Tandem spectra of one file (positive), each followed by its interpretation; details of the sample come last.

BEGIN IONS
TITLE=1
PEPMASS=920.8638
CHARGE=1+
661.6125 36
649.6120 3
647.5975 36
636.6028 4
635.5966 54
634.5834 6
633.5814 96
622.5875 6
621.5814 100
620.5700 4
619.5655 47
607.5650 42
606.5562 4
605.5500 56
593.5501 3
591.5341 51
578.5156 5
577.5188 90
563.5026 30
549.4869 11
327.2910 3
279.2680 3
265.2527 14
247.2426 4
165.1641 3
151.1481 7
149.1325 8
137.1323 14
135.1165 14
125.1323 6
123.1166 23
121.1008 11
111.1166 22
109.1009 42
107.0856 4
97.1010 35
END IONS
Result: Fragments: 635.5966 C41H79O4+, 633.5814 C41H77O4+, 621.5814 C40H77O4+, 605.5500 C39H73O4+, 591.5341 C38H71O4+, 577.5188 C37H69O4+. triacylglycerol; TG 55:1; C58H110O6; [M+NH4]+. Only the total of carbons and double bonds is known. Elutes at 1296 s. Energy setting: 30.

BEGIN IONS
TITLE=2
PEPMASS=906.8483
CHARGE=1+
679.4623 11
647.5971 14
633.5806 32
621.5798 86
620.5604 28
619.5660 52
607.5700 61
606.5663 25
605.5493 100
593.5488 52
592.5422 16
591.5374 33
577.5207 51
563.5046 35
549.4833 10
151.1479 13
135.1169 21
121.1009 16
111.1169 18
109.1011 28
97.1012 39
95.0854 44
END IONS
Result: Fragment formulas: 621.5798 C40H77O4+, 605.5493 C39H73O4+, 593.5488 C38H73O4+. The ion is C57H112NO6+. Class: Glycerolipids. (p = 1.00). Elutes at 1299 s. Energy setting: 30.

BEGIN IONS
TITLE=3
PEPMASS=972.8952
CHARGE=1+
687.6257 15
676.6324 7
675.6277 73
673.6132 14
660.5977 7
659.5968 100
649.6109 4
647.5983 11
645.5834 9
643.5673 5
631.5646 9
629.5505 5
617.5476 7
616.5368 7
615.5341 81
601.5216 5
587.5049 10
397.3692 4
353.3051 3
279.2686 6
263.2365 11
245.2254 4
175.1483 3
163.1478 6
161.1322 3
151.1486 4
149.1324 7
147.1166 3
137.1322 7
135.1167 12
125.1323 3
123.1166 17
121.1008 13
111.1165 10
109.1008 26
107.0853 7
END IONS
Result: Main product ions: 659.5968 C43H79O4+, 615.5341 C40H71O4+. Level 3: TG 59:3 | C62H114O6 | [M+NH4]+. Sum composition; the individual chains are not resolved. Elutes at 1297 s. Energy setting: 30.

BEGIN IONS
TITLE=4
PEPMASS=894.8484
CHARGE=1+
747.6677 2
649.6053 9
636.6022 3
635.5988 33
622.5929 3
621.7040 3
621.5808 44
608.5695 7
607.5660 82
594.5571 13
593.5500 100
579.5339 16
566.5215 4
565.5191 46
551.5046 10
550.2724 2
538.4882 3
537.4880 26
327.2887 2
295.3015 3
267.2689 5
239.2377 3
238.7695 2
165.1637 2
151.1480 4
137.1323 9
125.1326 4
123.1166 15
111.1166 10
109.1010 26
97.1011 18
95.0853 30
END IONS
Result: Fragments: 621.5808 C40H77O4+, 607.5660 C39H75O4+, 593.5500 C38H73O4+, 565.5191 C36H69O4+. [M+NH4]+ of TG 53:0, C56H108O6 (rule-based lipid annotation). Only the total of carbons and double bonds is known. Elutes at 1296 s. Energy setting: 30.

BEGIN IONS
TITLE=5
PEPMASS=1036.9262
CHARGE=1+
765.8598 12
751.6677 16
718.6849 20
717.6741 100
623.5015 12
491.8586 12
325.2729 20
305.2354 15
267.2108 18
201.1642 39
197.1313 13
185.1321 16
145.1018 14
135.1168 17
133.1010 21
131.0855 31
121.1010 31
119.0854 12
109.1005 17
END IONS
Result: Fragment formulas: 717.6741 C47H89O4+, 201.1642 C15H21+. The ion is C67H122NO6+. (p = 0.98). Elutes at 1299 s. Energy setting: 30.

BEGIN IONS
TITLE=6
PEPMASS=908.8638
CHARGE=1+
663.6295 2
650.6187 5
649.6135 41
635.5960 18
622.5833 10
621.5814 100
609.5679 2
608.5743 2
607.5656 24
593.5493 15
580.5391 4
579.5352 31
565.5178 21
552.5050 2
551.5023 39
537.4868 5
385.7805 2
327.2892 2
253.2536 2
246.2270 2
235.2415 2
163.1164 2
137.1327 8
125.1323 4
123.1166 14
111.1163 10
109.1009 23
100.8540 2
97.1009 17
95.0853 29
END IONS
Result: Assigned ions: 649.6135 C42H81O4+, 621.5814 C40H77O4+. Level 3: TG 54:0 | C57H110O6 | [M+NH4]+. Sum composition; the individual chains are not resolved. Elutes at 1299 s. Energy setting: 30.

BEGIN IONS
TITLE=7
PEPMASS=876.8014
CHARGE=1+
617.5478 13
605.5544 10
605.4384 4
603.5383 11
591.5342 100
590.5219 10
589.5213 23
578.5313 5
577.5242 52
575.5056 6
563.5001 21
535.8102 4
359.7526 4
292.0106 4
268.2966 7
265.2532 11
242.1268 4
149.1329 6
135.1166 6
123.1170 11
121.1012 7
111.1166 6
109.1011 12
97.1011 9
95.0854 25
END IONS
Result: Fragment formulas: 617.5478 C40H73O4+, 591.5342 C38H71O4+, 123.1170 C9H15+, 109.1011 C8H13+, 97.1011 C7H13+, 95.0854 C7H11+. Likely formula C55H102O6 ([M+NH4]+, ion C55H106NO6+). (p = 0.98). Elutes at 1299 s. Energy setting: 30.

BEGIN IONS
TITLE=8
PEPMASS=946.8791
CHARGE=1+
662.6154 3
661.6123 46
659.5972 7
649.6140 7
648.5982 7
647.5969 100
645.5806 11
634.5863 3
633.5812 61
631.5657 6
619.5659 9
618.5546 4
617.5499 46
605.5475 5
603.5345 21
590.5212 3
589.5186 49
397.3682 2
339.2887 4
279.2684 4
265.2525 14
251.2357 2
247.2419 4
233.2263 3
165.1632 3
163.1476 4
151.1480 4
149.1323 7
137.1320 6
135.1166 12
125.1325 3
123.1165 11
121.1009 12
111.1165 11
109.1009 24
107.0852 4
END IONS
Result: Fragments: 647.5969 C42H79O4+, 633.5812 C41H77O4+, 589.5186 C38H69O4+. [M+NH4]+ of TG 57:2, C60H112O6 (rule-based lipid annotation). Elutes at 1296 s. Energy setting: 30.

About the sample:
Organism or sample type: Caenorhabditis elegans
Mass spectrometer: Thermo Orbitrap ID-X Tribrid
Material: whole worms (day 1 adults)
Medium: NGM plates with OP50, 51 mM NaCl
Time: day 1 adult
Method: positive mode lipidomics, C18
Genotype: wild type
Sample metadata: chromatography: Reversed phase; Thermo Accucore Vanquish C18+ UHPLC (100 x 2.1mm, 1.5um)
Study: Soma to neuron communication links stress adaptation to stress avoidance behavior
